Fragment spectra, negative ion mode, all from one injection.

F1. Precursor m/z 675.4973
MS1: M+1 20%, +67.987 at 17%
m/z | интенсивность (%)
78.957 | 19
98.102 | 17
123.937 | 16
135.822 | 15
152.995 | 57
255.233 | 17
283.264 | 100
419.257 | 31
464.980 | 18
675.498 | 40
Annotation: Fragments are those of a phosphatidic acid. Mass fits PA 16:0_18:0, C37H73O8P, as [M-H]-. Branching and the place of the chain on the backbone are not determined. RT 17.2 min. Collision energy 25.
Peak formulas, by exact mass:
675.498 = C37H72O8P- precursor
419.257 = C21H40O6P-
283.264 = C18H35O2-
255.233 = C16H31O2-

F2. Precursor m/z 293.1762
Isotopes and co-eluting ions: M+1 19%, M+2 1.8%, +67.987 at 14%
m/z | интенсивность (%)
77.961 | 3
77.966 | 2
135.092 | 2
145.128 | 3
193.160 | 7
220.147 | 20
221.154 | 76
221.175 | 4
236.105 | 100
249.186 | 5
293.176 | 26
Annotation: Composition C17H25O4-; not identified further. RT 17.8 min. Collision energy 25.
Peak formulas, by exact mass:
293.176 = C17H25O4- precursor
249.186 = C16H25O2- (loss of CO2)
236.105 = C13H16O4-•
221.154 = C14H21O2- (loss of C3H4O2)
220.147 = C14H20O2-•
193.160 = C13H21O-

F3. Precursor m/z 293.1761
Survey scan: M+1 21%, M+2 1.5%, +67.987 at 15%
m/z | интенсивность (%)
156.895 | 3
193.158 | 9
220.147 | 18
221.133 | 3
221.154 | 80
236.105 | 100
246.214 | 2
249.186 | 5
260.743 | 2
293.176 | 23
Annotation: Composition C17H25O4-; not identified further. RT 16.9 min. Collision energy 25.
Peak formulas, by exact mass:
293.176 = C17H25O4- precursor
249.186 = C16H25O2- (loss of CO2)
236.105 = C13H16O4-•
221.154 = C14H21O2- (loss of C3H4O2)
220.147 = C14H20O2-•

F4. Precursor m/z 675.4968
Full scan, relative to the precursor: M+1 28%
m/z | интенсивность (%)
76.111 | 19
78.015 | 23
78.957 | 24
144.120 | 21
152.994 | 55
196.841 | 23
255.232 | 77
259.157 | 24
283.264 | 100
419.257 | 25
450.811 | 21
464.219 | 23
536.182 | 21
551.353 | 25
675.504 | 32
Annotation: Lipid: PA 16:0_18:0 (C37H73O8P, [M-H]-). RT 16.8 min. Collision energy 25.
Peak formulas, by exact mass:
675.504 = C37H72O8P- precursor
419.257 = C21H40O6P-
283.264 = C18H35O2-
255.232 = C16H31O2-

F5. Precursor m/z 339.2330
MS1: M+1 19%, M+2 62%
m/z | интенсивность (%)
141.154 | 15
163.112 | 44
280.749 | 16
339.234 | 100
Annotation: C23H31O2-; most likely C23H32O2 as [M-H]-. No structure assigned. Likely class: Benzene and substituted derivatives. RT 16.9 min. Collision energy 25.
Possible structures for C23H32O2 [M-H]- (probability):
2,2`-Methylenebis(6-tert-butyl-p-cresol), Cc1cc(Cc2cc(C)cc(C(C)(C)C)c2O)c(O)c(C(C)(C)C)c1 0.44
Cc1ccc(Cc2ccc(C)c(C(C)(C)C)c2O)c(O)c1C(C)(C)C 0.07
2-[(2-hydroxy-3-pentylphenyl)methyl]-6-pentylphenol, CCCCCc1cccc(Cc2cccc(CCCCC)c2O)c1O 0.04
Cc1cc(O)c(C(C)(C)C)cc1Cc1cc(C(C)(C)C)c(O)cc1C 0.04
other 0.41
Peak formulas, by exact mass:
339.234 = C23H31O2- precursor
163.112 = C11H15O-

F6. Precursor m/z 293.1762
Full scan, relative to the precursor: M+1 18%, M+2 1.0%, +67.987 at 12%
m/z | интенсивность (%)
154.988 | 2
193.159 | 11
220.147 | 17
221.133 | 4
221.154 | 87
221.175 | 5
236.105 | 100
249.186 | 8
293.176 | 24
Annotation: Composition C17H25O4-; not identified further. RT 17.5 min. Collision energy 25.
Peak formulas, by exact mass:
293.176 = C17H25O4- precursor
249.186 = C16H25O2- (loss of CO2)
236.105 = C13H16O4-•
221.154 = C14H21O2- (loss of C3H4O2)
220.147 = C14H20O2-•
193.159 = C13H21O-

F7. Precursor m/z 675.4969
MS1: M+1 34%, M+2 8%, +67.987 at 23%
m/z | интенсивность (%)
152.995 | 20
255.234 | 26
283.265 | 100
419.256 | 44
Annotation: Composition C37H72O8P-; not identified further. RT 17.6 min. Collision energy 25.
Peak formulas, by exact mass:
419.256 = C21H40O6P-
283.265 = C18H35O2-
255.234 = C16H31O2-

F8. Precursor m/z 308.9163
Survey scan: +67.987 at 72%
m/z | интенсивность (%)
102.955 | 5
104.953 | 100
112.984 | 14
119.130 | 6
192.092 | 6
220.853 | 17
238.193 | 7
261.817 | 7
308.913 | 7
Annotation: No confident match or formula. RT 17.5 min. Collision energy 25.

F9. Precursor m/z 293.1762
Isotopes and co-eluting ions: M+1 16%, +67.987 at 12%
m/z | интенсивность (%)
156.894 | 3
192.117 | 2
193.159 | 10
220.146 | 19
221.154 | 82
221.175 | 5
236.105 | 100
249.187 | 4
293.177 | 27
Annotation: Composition C17H25O4-; not identified further. RT 17.4 min. Collision energy 25.
Peak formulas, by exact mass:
293.177 = C17H25O4- precursor
236.105 = C13H16O4-•
221.154 = C14H21O2- (loss of C3H4O2)
220.146 = C14H20O2-•
193.159 = C13H21O-

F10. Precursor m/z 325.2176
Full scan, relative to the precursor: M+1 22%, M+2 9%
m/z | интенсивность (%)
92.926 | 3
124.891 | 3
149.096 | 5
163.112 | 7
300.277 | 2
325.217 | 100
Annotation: Composition C22H29O2-; not identified further. RT 17.9 min. Collision energy 25.
Peak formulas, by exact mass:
325.217 = C22H29O2- precursor
163.112 = C11H15O-
149.096 = C10H13O-

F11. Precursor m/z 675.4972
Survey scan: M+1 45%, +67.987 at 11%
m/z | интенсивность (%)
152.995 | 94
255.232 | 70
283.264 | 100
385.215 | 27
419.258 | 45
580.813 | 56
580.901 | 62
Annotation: Lipid: PA 16:0_18:0 (C37H73O8P, [M-H]-). RT 17.4 min. Collision energy 25.
Peak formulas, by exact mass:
283.264 = C18H35O2-
255.232 = C16H31O2-
152.995 = C3H6O5P-

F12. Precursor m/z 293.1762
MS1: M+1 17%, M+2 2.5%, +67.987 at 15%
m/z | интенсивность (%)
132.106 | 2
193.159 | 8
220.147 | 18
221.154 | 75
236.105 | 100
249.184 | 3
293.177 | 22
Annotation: Composition C17H25O4-; not identified further. RT 17.0 min. Collision energy 25.
Peak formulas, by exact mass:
293.177 = C17H25O4- precursor
236.105 = C13H16O4-•
221.154 = C14H21O2- (loss of C3H4O2)
220.147 = C14H20O2-•
193.159 = C13H21O-

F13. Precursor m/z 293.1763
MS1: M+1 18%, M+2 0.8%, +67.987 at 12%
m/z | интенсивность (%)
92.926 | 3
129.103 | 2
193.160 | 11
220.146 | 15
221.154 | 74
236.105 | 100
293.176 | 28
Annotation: Composition C17H25O4-; not identified further. RT 17.2 min. Collision energy 25.
Peak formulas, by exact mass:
293.176 = C17H25O4- precursor
236.105 = C13H16O4-•
221.154 = C14H21O2- (loss of C3H4O2)
220.146 = C14H20O2-•
193.160 = C13H21O-

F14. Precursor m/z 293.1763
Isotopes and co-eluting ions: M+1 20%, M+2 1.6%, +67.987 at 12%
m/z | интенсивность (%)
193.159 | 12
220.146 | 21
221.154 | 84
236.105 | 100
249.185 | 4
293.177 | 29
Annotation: C17H25O4-; most likely C17H26O4 as [M-H]-. No structure assigned. RT 17.6 min. Collision energy 25.
Possible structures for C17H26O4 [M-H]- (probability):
CC(C)(C)C1=CC(O)(CCC(=O)O)C=C(C(C)(C)C)C1=O 0.37
CCOC(=O)C1=CC(O)(C(C)(C)C)C(=O)C(C(C)(C)C)=C1 0.04
(3,5-ditert-butyl-4-hydroxyphenyl) 3-hydroxypropanoate, CC(C)(C)c1cc(OC(=O)CCO)cc(C(C)(C)C)c1O 0.04
other 0.55
Peak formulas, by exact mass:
293.177 = C17H25O4- precursor
236.105 = C13H16O4-•
221.154 = C14H21O2- (loss of C3H4O2)
220.146 = C14H20O2-•
193.159 = C13H21O-

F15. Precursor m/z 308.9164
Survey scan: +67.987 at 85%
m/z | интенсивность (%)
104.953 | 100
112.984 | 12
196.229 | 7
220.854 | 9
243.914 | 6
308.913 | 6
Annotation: No confident match or formula. RT 17.1 min. Collision energy 25.

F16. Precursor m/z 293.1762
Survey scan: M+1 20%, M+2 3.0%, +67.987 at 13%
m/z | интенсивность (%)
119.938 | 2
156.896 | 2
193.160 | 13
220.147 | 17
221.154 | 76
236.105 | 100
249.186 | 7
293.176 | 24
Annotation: Composition C17H25O4-; not identified further. RT 17.3 min. Collision energy 25.
Peak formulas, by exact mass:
293.176 = C17H25O4- precursor
249.186 = C16H25O2- (loss of CO2)
236.105 = C13H16O4-•
221.154 = C14H21O2- (loss of C3H4O2)
220.147 = C14H20O2-•
193.160 = C13H21O-

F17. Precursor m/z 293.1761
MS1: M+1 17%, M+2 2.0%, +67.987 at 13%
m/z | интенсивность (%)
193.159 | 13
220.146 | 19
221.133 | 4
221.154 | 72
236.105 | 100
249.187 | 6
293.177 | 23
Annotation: Composition C17H25O4-; not identified further. RT 17.1 min. Collision energy 25.
Peak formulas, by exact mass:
293.177 = C17H25O4- precursor
249.187 = C16H25O2- (loss of CO2)
236.105 = C13H16O4-•
221.154 = C14H21O2- (loss of C3H4O2)
220.146 = C14H20O2-•
193.159 = C13H21O-

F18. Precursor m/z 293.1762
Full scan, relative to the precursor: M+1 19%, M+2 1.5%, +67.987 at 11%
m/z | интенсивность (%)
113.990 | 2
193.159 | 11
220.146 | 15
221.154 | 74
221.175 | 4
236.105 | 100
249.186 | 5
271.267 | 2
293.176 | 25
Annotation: Composition C17H25O4-; not identified further. RT 17.9 min. Collision energy 25.
Peak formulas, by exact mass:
293.176 = C17H25O4- precursor
249.186 = C16H25O2- (loss of CO2)
236.105 = C13H16O4-•
221.154 = C14H21O2- (loss of C3H4O2)
220.146 = C14H20O2-•
193.159 = C13H21O-

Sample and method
Organism or sample type: Homo sapiens
Mass spectrometer: Thermo Q Exactive Orbitrap
Study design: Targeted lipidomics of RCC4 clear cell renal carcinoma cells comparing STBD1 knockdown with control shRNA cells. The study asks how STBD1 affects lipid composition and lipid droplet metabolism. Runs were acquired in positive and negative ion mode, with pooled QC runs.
Run details: strain: RCC4; medium: DMEM with 10% fetal bovine serum; method: negative ion mode; extract: methanol-chloroform lipid extraction; genotype: STBD1 knockdown (shSTBD1); material: renal cancer cells
Title: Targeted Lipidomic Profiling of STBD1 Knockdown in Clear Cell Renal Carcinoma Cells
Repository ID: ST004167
